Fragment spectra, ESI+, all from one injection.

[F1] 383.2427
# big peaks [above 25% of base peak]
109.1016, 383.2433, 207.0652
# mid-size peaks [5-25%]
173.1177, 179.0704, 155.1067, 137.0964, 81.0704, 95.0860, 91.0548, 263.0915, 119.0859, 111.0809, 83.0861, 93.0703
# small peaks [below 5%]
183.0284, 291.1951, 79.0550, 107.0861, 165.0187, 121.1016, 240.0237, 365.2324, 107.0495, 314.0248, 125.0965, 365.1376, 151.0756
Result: Precursor ion composition C21H35O6+; no structure assigned. Retention time: 323 s.
Fragment ions: 79.0550 C6H7+; 81.0704 C6H9+; 83.0861 C6H11+; 91.0548 C7H7+; 93.0703 C7H9+; 95.0860 C7H11+; 107.0861 C8H11+; 109.1016 C8H13+; 111.0809 C7H11O+; 119.0859 C9H11+; 137.0964 C9H13O+; 155.1067 C9H15O2+; 173.1177 C9H17O3+; 179.0704 C10H11O3+; 183.0284 C8H7O5+; 207.0652 C11H11O4+; 291.1951 C18H27O3+ (C3H8O3 lost); 383.2433 C21H35O6+ precursor

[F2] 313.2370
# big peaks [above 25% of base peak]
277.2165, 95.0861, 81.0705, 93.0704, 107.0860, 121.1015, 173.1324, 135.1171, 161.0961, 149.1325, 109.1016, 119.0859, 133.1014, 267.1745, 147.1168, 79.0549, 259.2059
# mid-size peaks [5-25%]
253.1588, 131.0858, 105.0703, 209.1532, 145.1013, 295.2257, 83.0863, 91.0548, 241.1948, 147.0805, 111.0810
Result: The ion is C18H33O4+. (p = 1.00). Retention time: 323 s.
Fragment ions: 79.0549 C6H7+; 81.0705 C6H9+; 83.0863 C6H11+; 91.0548 C7H7+; 93.0704 C7H9+; 95.0861 C7H11+; 105.0703 C8H9+; 107.0860 C8H11+; 109.1016 C8H13+; 111.0810 C7H11O+; 119.0859 C9H11+; 121.1015 C9H13+; 131.0858 C10H11+; 133.1014 C10H13+; 135.1171 C10H15+; 145.1013 C11H13+; 147.0805 C10H11O+; 147.1168 C11H15+; 149.1325 C11H17+; 161.0961 C11H13O+; 209.1532 C13H21O2+; 241.1948 C18H25+ (H8O4 lost); 259.2059 C18H27O+ (3 H2O lost); 277.2165 C18H29O2+ (2 H2O lost)

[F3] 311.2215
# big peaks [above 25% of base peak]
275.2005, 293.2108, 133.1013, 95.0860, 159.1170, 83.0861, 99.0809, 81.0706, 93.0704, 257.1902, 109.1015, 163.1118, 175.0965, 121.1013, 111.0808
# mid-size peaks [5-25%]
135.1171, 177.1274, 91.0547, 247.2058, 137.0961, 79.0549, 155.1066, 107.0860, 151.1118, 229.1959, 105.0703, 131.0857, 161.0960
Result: The ion is C18H31O4+. (p = 1.00). Retention time: 325 s.
Fragment ions: 79.0549 C6H7+; 81.0706 C6H9+; 83.0861 C6H11+; 91.0547 C7H7+; 93.0704 C7H9+; 95.0860 C7H11+; 99.0809 C6H11O+; 105.0703 C8H9+; 107.0860 C8H11+; 109.1015 C8H13+; 111.0808 C7H11O+; 121.1013 C9H13+; 131.0857 C10H11+; 133.1013 C10H13+; 135.1171 C10H15+; 137.0961 C9H13O+; 151.1118 C10H15O+; 155.1066 C9H15O2+; 159.1170 C12H15+; 161.0960 C11H13O+; 163.1118 C11H15O+; 175.0965 C8H15O4+; 177.1274 C12H17O+; 229.1959 C17H25+ (CH6O4 lost); 247.2058 C17H27O+ (CH2O2 + H2O lost); 257.1902 C18H25O+ (3 H2O lost); 275.2005 C18H27O2+ (2 H2O lost); 293.2108 C18H29O3+ (H2O lost)

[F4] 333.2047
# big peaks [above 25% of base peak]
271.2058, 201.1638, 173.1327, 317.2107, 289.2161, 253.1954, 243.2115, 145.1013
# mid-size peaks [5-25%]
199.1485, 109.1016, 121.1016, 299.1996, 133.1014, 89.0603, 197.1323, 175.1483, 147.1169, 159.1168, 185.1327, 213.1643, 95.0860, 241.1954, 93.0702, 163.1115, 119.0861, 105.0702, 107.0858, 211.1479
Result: Level 3: related to the [M+H]+ ion of a known compound, C=CC1(C)CC(O)C2(CCC3C(C)(C(=O)O)CCCC3(C)C2=O)C1, with -H2 (-2.0157 Da). So [M+H]+ of C20H28O4. Treat the relationship as a lead only. Retention time: 329 s.
Fragment ions: 105.0702 C8H9+; 107.0858 C8H11+; 109.1016 C8H13+; 119.0861 C9H11+; 121.1016 C9H13+; 133.1014 C10H13+; 145.1013 C11H13+; 147.1169 C11H15+; 159.1168 C12H15+; 163.1115 C11H15O+; 173.1327 C13H17+; 185.1327 C14H17+; 197.1323 C15H17+; 199.1485 C15H19+; 201.1638 C15H21+; 211.1479 C16H19+; 213.1643 C16H21+; 241.1954 C18H25+ (C2H4O4 lost); 243.2115 C18H27+ (C2H2O4 lost); 253.1954 C19H25+ (CH4O4 lost); 271.2058 C19H27O+ (CH2O3 lost); 289.2161 C19H29O2+ (CO2 lost)

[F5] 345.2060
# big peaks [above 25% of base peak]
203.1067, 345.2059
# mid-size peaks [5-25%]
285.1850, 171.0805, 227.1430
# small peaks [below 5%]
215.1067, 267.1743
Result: C21H29O4+; most likely C21H28O4 as [M+H]+. No structure assigned. (p = 0.95). Retention time: 329 s.
Possible structures for C21H28O4 [M+H]+ (probability): COC(=O)C1(C)CCCC2(C)c3cc(O)c(C(C)C)cc3C(=O)CC12, p=0.13; COC(=O)C1(C)CCCC2(C)c3cc(OC)c(C(C)=O)cc3CCC12, p=0.10; COC(=O)C1(C)CCCC2(C)c3ccc(C(C)C)cc3OC(=O)CC12, p=0.05; other, p=0.72
Fragment ions: 171.0805 C12H11O+; 203.1067 C13H15O2+; 215.1067 C14H15O2+; 227.1430 C16H19O+; 285.1850 C19H25O2+ (C2H4O2 lost); 345.2059 C21H29O4+ precursor

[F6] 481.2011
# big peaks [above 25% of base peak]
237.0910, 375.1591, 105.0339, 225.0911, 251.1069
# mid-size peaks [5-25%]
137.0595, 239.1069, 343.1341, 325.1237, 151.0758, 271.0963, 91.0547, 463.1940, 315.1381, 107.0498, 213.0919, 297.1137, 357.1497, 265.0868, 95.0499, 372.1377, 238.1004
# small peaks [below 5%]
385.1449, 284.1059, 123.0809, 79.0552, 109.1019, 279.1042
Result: The ion is C31H29O5+. (p = 0.92). Retention time: 330 s.
Fragment ions: 79.0552 C6H7+; 91.0547 C7H7+; 95.0499 C6H7O+; 105.0339 C7H5O+; 107.0498 C7H7O+; 123.0809 C8H11O+; 137.0595 C8H9O2+; 151.0758 C9H11O2+; 213.0919 C14H13O2+; 225.0911 C15H13O2+; 237.0910 C16H13O2+; 239.1069 C16H15O2+; 251.1069 C17H15O2+; 265.0868 C17H13O3+; 271.0963 C16H15O4+; 297.1137 C18H17O4+; 315.1381 C22H19O2+; 325.1237 C23H17O2+; 343.1341 C23H19O3+; 357.1497 C24H21O3+; 375.1591 C24H23O4+; 385.1449 C25H21O4+ (C6H8O lost)

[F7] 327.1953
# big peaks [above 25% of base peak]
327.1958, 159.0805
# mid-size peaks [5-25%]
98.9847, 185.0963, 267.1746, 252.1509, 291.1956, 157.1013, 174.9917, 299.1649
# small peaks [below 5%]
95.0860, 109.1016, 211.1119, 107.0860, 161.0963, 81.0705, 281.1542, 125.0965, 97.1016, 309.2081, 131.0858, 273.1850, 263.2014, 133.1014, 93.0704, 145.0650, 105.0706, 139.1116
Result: The ion is C21H27O3+. (p = 1.00). Retention time: 330 s.
Fragment ions: 81.0705 C6H9+; 95.0860 C7H11+; 107.0860 C8H11+; 109.1016 C8H13+; 125.0965 C8H13O+; 157.1013 C12H13+; 159.0805 C11H11O+; 161.0963 C11H13O+; 185.0963 C13H13O+; 211.1119 C15H15O+; 252.1509 C18H20O+•; 267.1746 C19H23O+ (C2H4O2 lost); 281.1542 C19H21O2+ (C2H6O lost); 299.1649 C19H23O3+ (C2H4 lost); 327.1958 C21H27O3+ precursor

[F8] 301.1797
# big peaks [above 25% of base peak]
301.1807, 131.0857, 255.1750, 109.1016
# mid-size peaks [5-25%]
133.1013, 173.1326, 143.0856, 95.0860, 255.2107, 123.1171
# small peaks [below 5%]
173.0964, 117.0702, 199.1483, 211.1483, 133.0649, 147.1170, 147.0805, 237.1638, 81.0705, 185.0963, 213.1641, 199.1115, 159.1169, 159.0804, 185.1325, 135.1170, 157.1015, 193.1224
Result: The ion is C19H25O3+. (p = 1.00). Retention time: 331 s.
Fragment ions: 81.0705 C6H9+; 95.0860 C7H11+; 109.1016 C8H13+; 117.0702 C9H9+; 123.1171 C9H15+; 131.0857 C10H11+; 133.0649 C9H9O+; 133.1013 C10H13+; 135.1170 C10H15+; 143.0856 C11H11+; 147.0805 C10H11O+; 147.1170 C11H15+; 159.0804 C11H11O+; 159.1169 C12H15+; 173.0964 C12H13O+; 173.1326 C13H17+; 185.0963 C13H13O+; 185.1325 C14H17+; 199.1115 C14H15O+; 199.1483 C15H19+; 211.1483 C16H19+ (C3H6O3 lost); 213.1641 C16H21+ (C3H4O3 lost); 237.1638 C18H21+ (CH2O2 + H2O lost); 255.1750 C18H23O+ (CH2O2 lost); 301.1807 C19H25O3+ precursor

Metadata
Sample origin: Mus musculus
Acquired on: Q Exactive
Study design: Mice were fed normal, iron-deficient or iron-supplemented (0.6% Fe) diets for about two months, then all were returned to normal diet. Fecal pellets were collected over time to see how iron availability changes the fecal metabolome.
Extract: methanol-water (4:1)
Material: feces
Method: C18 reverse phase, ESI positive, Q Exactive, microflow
Data set: 09182020 Mouse diet study microflow
